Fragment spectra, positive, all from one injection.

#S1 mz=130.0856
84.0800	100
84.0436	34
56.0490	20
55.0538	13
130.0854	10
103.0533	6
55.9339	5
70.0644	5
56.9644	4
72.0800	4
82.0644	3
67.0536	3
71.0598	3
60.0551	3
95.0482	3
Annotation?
Composition C6H12NO2+; not identified further. It comes off at 3.5 min.
Peaks:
130.0854 C6H12NO2+ precursor
84.0800 C5H10N+
84.0436 C4H6NO+
72.0800 C4H10N+
70.0644 C4H8N+
56.0490 C3H6N+
55.0538 C4H7+

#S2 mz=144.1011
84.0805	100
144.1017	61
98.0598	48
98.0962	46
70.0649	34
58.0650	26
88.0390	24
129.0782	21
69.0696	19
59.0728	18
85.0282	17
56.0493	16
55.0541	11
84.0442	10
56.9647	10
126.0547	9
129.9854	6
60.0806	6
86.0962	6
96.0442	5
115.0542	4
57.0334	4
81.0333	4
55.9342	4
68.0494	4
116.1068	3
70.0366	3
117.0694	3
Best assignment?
Composition C7H14NO2+; not identified further. It comes off at 3.5 min.
Peaks:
144.1017 C7H14NO2+ precursor
98.0962 C6H12N+
98.0598 C5H8NO+
96.0442 C5H6NO+
88.0390 C3H6NO2+
86.0962 C5H12N+
85.0282 C4H5O2+
84.0805 C5H10N+
84.0442 C4H6NO+
81.0333 C5H5O+
70.0649 C4H8N+
69.0696 C5H9+
60.0806 C3H10N+
58.0650 C3H8N+
57.0334 C3H5O+
56.0493 C3H6N+
55.0541 C4H7+

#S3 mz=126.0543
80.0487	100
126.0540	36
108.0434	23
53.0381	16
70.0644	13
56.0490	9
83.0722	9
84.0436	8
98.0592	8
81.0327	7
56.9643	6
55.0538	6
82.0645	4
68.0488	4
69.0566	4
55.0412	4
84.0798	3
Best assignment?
Likely formula C6H7NO2 ([M+H]+, ion C6H8NO2+). It comes off at 3.5 min.
Ranked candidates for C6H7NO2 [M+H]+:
4-Aminocatechol, Nc1ccc(O)c(O)c1 (12%)
4-iminocyclohexa-1,5-diene-1,3-diol, N=C1C=CC(O)=CC1O (4%)
3-aminobenzene-1,2-diol, Nc1cccc(O)c1O (3%)
other (81%)
Peaks:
126.0540 C6H8NO2+ precursor
108.0434 C6H6NO+
98.0592 C5H8NO+
84.0436 C4H6NO+
82.0645 C5H8N+
81.0327 C5H5O+
80.0487 C5H6N+
70.0644 C4H8N+
56.0490 C3H6N+
55.0538 C4H7+
53.0381 C4H5+

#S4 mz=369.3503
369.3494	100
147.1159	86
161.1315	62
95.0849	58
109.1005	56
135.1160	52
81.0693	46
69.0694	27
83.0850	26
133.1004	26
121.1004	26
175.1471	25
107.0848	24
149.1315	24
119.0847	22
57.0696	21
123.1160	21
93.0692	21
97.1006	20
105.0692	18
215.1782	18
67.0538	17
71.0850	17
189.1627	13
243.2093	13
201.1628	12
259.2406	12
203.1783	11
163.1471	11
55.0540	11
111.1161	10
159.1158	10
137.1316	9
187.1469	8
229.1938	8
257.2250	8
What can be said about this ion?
Composition C27H45+; not identified further. Class: Steroids and steroid derivatives. It comes off at 3.5 min.
Peaks:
369.3494 C27H45+ precursor
259.2406 C19H31+
257.2250 C19H29+
243.2093 C18H27+
229.1938 C17H25+
215.1782 C16H23+
203.1783 C15H23+
201.1628 C15H21+
189.1627 C14H21+
187.1469 C14H19+
175.1471 C13H19+
163.1471 C12H19+
161.1315 C12H17+
159.1158 C12H15+
149.1315 C11H17+
147.1159 C11H15+
137.1316 C10H17+
135.1160 C10H15+
133.1004 C10H13+
123.1160 C9H15+
121.1004 C9H13+
119.0847 C9H11+
111.1161 C8H15+
109.1005 C8H13+
107.0848 C8H11+
105.0692 C8H9+
97.1006 C7H13+
95.0849 C7H11+
93.0692 C7H9+
83.0850 C6H11+
81.0693 C6H9+
71.0850 C5H11+
69.0694 C5H9+
67.0538 C5H7+
57.0696 C4H9+
55.0540 C4H7+

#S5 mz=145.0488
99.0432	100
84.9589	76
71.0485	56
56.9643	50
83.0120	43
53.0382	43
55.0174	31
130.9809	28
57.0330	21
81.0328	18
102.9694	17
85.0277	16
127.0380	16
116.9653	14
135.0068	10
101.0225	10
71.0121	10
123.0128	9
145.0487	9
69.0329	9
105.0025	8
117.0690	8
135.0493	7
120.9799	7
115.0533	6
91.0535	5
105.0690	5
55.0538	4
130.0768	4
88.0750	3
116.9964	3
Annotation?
Composition C6H9O4+; not identified further. It comes off at 3.4 min.
Peaks:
145.0487 C6H9O4+ precursor
127.0380 C6H7O3+
101.0225 C4H5O3+
99.0432 C5H7O2+
85.0277 C4H5O2+
83.0120 C4H3O2+
81.0328 C5H5O+
71.0485 C4H7O+
71.0121 C3H3O2+
69.0329 C4H5O+
57.0330 C3H5O+
55.0538 C4H7+
55.0174 C3H3O+
53.0382 C4H5+

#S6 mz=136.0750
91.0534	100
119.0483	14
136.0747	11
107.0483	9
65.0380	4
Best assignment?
Composition C8H10NO+; not identified further. Class: Phenols. Possibly formed in the source. It comes off at 3.6 min.
Peaks:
136.0747 C8H10NO+ precursor
119.0483 C8H7O+
107.0483 C7H7O+
91.0534 C7H7+
65.0380 C5H5+

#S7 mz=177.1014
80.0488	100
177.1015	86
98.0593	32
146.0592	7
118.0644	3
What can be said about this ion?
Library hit: cotinine; C10H12N2O; [M+H]+; C1CC(c2cccnc2)N(C)C1=O. Class: Pyridines and derivatives. It comes off at 3.5 min.
Peaks:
177.1015 C10H13N2O+ precursor
146.0592 C9H8NO+
118.0644 C8H8N+
98.0593 C5H8NO+ (*C1CCC(=O)N1C)
80.0488 C5H6N+ (*c1cccnc1)

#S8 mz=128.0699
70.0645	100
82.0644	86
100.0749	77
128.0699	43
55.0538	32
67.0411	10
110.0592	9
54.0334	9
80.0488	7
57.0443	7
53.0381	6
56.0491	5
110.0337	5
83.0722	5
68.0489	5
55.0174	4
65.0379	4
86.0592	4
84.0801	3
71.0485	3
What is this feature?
Composition C6H10NO2+; not identified further. It comes off at 3.4 min.
Peaks:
128.0699 C6H10NO2+ precursor
110.0592 C6H8NO+
100.0749 C5H10NO+
82.0644 C5H8N+
80.0488 C5H6N+
70.0645 C4H8N+
68.0489 C4H6N+
56.0491 C3H6N+
55.0538 C4H7+
55.0174 C3H3O+
54.0334 C3H4N+
53.0381 C4H5+

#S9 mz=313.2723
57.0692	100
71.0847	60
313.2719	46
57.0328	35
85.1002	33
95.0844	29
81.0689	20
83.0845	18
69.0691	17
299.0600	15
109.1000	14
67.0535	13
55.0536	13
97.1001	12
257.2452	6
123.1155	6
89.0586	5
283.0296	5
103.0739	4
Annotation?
[M+H-H2O]+ of MG 16:0, C19H38O4. It comes off at 3.5 min.
Peaks:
313.2719 C19H37O3+ precursor
257.2452 C16H33O2+
123.1155 C9H15+
109.1000 C8H13+
97.1001 C7H13+
95.0844 C7H11+
85.1002 C6H13+
83.0845 C6H11+
81.0689 C6H9+
71.0847 C5H11+
69.0691 C5H9+
67.0535 C5H7+
57.0692 C4H9+
57.0328 C3H5O+
55.0536 C4H7+

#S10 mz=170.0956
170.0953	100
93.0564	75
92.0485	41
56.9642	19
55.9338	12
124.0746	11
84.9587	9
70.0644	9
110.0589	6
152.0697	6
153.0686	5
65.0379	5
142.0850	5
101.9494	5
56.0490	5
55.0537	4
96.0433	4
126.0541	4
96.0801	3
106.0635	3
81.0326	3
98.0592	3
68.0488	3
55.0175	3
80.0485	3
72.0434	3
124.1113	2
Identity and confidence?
Composition C12H12N+; not identified further. Class: Benzene and substituted derivatives. It comes off at 3.5 min.
Peaks:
170.0953 C12H12N+ precursor
153.0686 C12H9+
106.0635 C7H8N+
93.0564 C6H7N+•
92.0485 C6H6N+
70.0644 C4H8N+
68.0488 C4H6N+
65.0379 C5H5+
56.0490 C3H6N+
55.0537 C4H7+

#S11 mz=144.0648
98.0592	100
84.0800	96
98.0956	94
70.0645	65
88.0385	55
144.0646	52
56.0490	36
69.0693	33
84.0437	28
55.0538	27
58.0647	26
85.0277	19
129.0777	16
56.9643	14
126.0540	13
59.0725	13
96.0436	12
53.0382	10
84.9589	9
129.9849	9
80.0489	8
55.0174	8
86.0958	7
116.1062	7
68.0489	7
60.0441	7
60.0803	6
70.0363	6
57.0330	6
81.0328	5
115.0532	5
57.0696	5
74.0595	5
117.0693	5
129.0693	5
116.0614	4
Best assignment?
Composition C6H10NO3+; not identified further. It comes off at 3.6 min.
Peaks:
144.0646 C6H10NO3+ precursor
126.0540 C6H8NO2+
98.0592 C5H8NO+
96.0436 C5H6NO+
88.0385 C3H6NO2+
85.0277 C4H5O2+
84.0437 C4H6NO+
81.0328 C5H5O+
80.0489 C5H6N+
74.0595 C3H8NO+
70.0645 C4H8N+
69.0693 C5H9+
68.0489 C4H6N+
60.0803 C3H10N+
60.0441 C2H6NO+
58.0647 C3H8N+
57.0696 C4H9+
57.0330 C3H5O+
56.0490 C3H6N+
55.0538 C4H7+
55.0174 C3H3O+
53.0382 C4H5+

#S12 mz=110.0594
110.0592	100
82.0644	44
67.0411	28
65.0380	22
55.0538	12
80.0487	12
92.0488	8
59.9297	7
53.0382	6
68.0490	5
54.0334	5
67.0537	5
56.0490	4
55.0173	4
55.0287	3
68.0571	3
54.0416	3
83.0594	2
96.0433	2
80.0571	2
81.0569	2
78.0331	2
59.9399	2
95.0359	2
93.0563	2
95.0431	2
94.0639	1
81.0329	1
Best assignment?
Composition C6H8NO+; not identified further. Possibly formed in the source. It comes off at 3.5 min.
Peaks:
110.0592 C6H8NO+ precursor
96.0433 C5H6NO+
92.0488 C6H6N+
82.0644 C5H8N+
80.0487 C5H6N+
68.0490 C4H6N+
67.0537 C5H7+
65.0380 C5H5+
56.0490 C3H6N+
55.0538 C4H7+
55.0173 C3H3O+
54.0334 C3H4N+
53.0382 C4H5+

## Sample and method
Sample origin: Homo sapiens
Acquired on: Orbitrap Fusion Lumos
Study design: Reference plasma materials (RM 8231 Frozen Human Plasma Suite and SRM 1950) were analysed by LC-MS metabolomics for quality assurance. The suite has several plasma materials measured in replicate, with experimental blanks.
Sample metadata: method: C18 HSS T3, positive mode; extract: cold ethanol protein precipitation; material: plasma (NIST RM 8231 suite); group: suite 1 material A
Dataset: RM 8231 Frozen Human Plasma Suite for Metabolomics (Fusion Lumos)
